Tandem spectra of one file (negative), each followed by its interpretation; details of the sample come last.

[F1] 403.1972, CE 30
57.035 = 23.5 (C3H5O-), 59.014 = 100.0 (C2H3O2-), 97.066 = 30.3 (C6H9O-), 113.061 = 25.6 (C6H9O2-)
172.026 = 17.3, 188.152 = 18.8, 286.146 = 19.4, 403.192 = 20.2
Result: The ion is C19H31O9-. Elutes at 639 s.

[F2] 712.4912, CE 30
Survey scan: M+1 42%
140.012 = 3.3, 196.039 = 3.6, 255.233 = 41.9 (C16H31O2-), 265.218 = 6.2 (C17H29O2-)
277.217 = 100.0 (C18H29O2-), 277.257 = 3.1, 278.222 = 5.7, 452.277 = 6.5
712.490 = 7.7 (C39H71NO8P- (precursor))
Result: Fragments are those of a phosphatidylethanolamine. Mass fits PE 16:0_18:3, C39H72NO8P, as [M-H]-. Double-bond positions are not determined. Elutes at 639 s.

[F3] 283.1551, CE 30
59.014 = 53.5 (C2H3O2-), 83.050 = 100.0 (C5H7O-), 99.045 = 99.7 (C5H7O2-), 184.922 = 47.5
283.158 = 79.2 (C15H23O5- (precursor))
Result: The ion is C15H23O5-. Elutes at 638 s.

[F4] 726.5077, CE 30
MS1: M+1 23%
82.059 = 7.2, 115.983 = 6.2, 124.039 = 6.7, 267.233 = 80.5 (C17H31O2-)
279.233 = 100.0 (C18H31O2-), 308.219 = 6.8, 376.920 = 5.9
Result: Ion C40H73NO8P-, likely [M-H]- of C40H74NO8P; structure open. Elutes at 636 s.

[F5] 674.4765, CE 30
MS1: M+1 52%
140.012 = 7.5 (C2H7NO4P-), 227.203 = 17.2, 239.201 = 100.0 (C15H27O2-), 255.233 = 71.2 (C16H31O2-)
256.239 = 8.3, 267.233 = 60.3 (C17H31O2-), 329.812 = 6.2, 424.250 = 6.4
674.474 = 11.7 (C36H69NO8P- (precursor))
Result: PE 15:1_16:0, C36H70NO8P, [M-H]-; phosphatidylethanolamine by its class-specific fragments. Double-bond positions are not determined. Elutes at 639 s.

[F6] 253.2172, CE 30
106.884 = 8.5, 107.870 = 8.7, 209.155 = 53.5 (C13H21O2-), 215.240 = 10.5
253.218 = 100.0 (C16H29O2- (precursor))
Result: The ion is C16H29O2-. Possibly formed in the source. Elutes at 637 s.

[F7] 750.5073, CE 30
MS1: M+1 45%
140.011 = 17.7 (C2H7NO4P-), 196.040 = 10.6, 245.229 = 10.5, 267.234 = 29.4 (C17H31O2-)
269.249 = 20.3 (C17H33O2-), 275.203 = 18.7, 281.247 = 50.9, 289.217 = 100.0 (C19H29O2-)
295.267 = 8.9, 301.218 = 14.7 (C20H29O2-), 303.234 = 62.8 (C20H31O2-), 498.879 = 7.1
729.456 = 8.0, 750.516 = 21.3 (C42H73NO8P- (precursor))
Result: [M-H]- of PE 37:5, C42H74NO8P (rule-based lipid annotation). Elutes at 639 s.

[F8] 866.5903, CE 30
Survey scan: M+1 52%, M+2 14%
168.043 = 3.9, 277.219 = 4.9, 279.233 = 9.8 (C18H31O2-), 281.249 = 42.2 (C18H33O2-)
281.286 = 3.1, 303.233 = 100.0 (C20H31O2-), 304.237 = 9.3, 305.248 = 15.3 (C20H33O2-)
506.329 = 5.6, 792.556 = 22.8 (C45H79NO8P-), 793.554 = 3.9
Result: PC 18:1_20:4, C46H82NO8P, [M+CH3COO]-; phosphatidylcholine by its class-specific fragments. Elutes at 640 s.

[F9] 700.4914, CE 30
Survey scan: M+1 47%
101.867 = 4.1, 103.062 = 3.9, 117.999 = 4.3, 140.011 = 6.2 (C2H7NO4P-)
239.202 = 29.4 (C15H27O2-), 241.219 = 15.7, 251.202 = 100.0 (C16H27O2-), 252.206 = 6.7
253.215 = 5.6, 267.233 = 8.4 (C17H31O2-), 269.249 = 30.8 (C17H33O2-), 279.233 = 24.2 (C18H31O2-)
281.251 = 12.0, 415.491 = 4.6, 665.502 = 4.2, 677.613 = 4.4
700.494 = 9.8 (C38H71NO8P- (precursor))
Result: PE 16:2_17:0, C38H72NO8P, [M-H]-; phosphatidylethanolamine by its class-specific fragments. Elutes at 637 s.

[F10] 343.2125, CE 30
59.014 = 100.0 (C2H3O2-), 87.009 = 43.4 (C3H3O3-), 146.984 = 31.8, 283.190 = 36.1
Result: The ion is C18H31O6-. Elutes at 639 s.

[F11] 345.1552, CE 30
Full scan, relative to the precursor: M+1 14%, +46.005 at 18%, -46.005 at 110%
54.957 = 15.6, 57.035 = 23.8 (C3H5O-), 59.014 = 100.0 (C2H3O2-), 63.062 = 12.9
99.045 = 22.2 (C5H7O2-), 113.061 = 16.9 (C6H9O2-), 323.321 = 16.7, 345.152 = 21.5 (C16H25O8- (precursor))
Result: The ion is C16H25O8-. Elutes at 637 s.

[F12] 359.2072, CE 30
59.014 = 100.0 (C2H3O2-), 76.062 = 14.5, 135.106 = 14.7, 302.151 = 14.3
Result: The ion is C18H31O7-. Elutes at 636 s.

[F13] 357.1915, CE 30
59.014 = 100.0 (C2H3O2-), 87.009 = 45.8 (C3H3O3-), 106.863 = 32.7, 143.072 = 49.0 (C7H11O3-)
Result: The ion is C18H29O7-. Elutes at 638 s.

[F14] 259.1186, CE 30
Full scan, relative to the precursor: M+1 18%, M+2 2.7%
59.014 = 61.5 (C2H3O2-), 87.009 = 100.0 (C3H3O3-), 99.045 = 25.2 (C5H7O2-), 111.082 = 22.2 (C7H11O-)
143.072 = 18.6, 259.120 = 85.0 (C12H19O6- (precursor))
Result: The ion is C12H19O6-. Elutes at 637 s.

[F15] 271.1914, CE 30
59.014 = 42.3 (C2H3O2-), 61.944 = 30.5, 72.890 = 28.7, 73.066 = 29.5 (C4H9O-)
79.896 = 29.7, 87.009 = 43.6 (C3H3O3-), 87.045 = 31.9 (C4H7O2-), 227.130 = 33.8
253.181 = 41.9 (C15H25O3-), 271.193 = 100.0 (C15H27O4- (precursor))
Result: The ion is C15H27O4-. Elutes at 638 s.

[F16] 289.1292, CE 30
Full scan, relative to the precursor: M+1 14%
58.006 = 9.1, 59.014 = 100.0 (C2H3O2-), 97.066 = 10.3 (C6H9O-), 113.061 = 10.4 (C6H9O2-)
289.130 = 18.1 (C13H21O7- (precursor))
Result: The ion is C13H21O7-. Elutes at 639 s.

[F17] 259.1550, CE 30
57.035 = 22.1 (C3H5O-), 59.014 = 51.4 (C2H3O2-), 73.029 = 12.8 (C3H5O2-), 87.009 = 100.0 (C3H3O3-)
99.045 = 27.1 (C5H7O2-), 111.081 = 15.1 (C7H11O-), 113.061 = 14.9 (C6H9O2-), 143.072 = 25.8 (C7H11O3-)
259.153 = 25.0 (C13H23O5- (precursor))
Result: The ion is C13H23O5-. Elutes at 639 s.

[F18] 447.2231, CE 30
57.034 = 34.5 (C3H5O-), 57.908 = 30.8, 59.014 = 100.0 (C2H3O2-), 97.066 = 31.1 (C6H9O-)
224.759 = 30.7, 244.863 = 29.4
Result: The ion is C21H35O10-. Elutes at 638 s.

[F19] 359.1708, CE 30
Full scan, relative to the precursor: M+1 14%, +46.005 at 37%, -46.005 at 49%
57.035 = 13.6 (C3H5O-), 59.014 = 100.0 (C2H3O2-), 97.066 = 15.1 (C6H9O-), 278.237 = 9.2
Result: The ion is C17H27O8-. Elutes at 637 s.

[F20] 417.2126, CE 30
57.035 = 13.0 (C3H5O-), 59.014 = 100.0 (C2H3O2-), 87.009 = 17.6 (C3H3O3-), 288.305 = 14.1
294.967 = 12.2, 331.218 = 12.1, 337.889 = 12.2
Result: The ion is C20H33O9-. Elutes at 636 s.

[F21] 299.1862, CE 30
59.014 = 66.3 (C2H3O2-), 87.009 = 41.5 (C3H3O3-), 113.061 = 39.7 (C6H9O2-), 244.069 = 31.7
299.188 = 100.0 (C16H27O5- (precursor))
Result: The ion is C16H27O5-. Elutes at 638 s.

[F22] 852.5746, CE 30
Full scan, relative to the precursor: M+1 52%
168.043 = 6.1 (C4H11NO4P-), 224.069 = 4.6 (C7H15NO5P-), 257.228 = 19.2 (C19H29-), 269.249 = 61.0 (C17H33O2-)
270.254 = 3.7, 301.217 = 100.0 (C20H29O2-), 302.221 = 6.3, 494.325 = 12.4 (C24H49NO7P-)
778.541 = 27.0 (C44H77NO8P-), 779.529 = 4.3
Result: Fragments are those of a phosphatidylcholine. Mass fits PC 17:0_20:5, C45H80NO8P, as [M+CH3COO]-. Elutes at 640 s.

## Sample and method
Organism or sample type: Caenorhabditis elegans
MS platform: Thermo Orbitrap ID-X Tribrid
Medium: NGM plates with OP50, 51 mM NaCl
Method: negative mode lipidomics, C18
Genotype: wild type
Material: whole worms (day 1 adults)
Time: day 1 adult
Run details: sample source: C.Elegans tissue
Title: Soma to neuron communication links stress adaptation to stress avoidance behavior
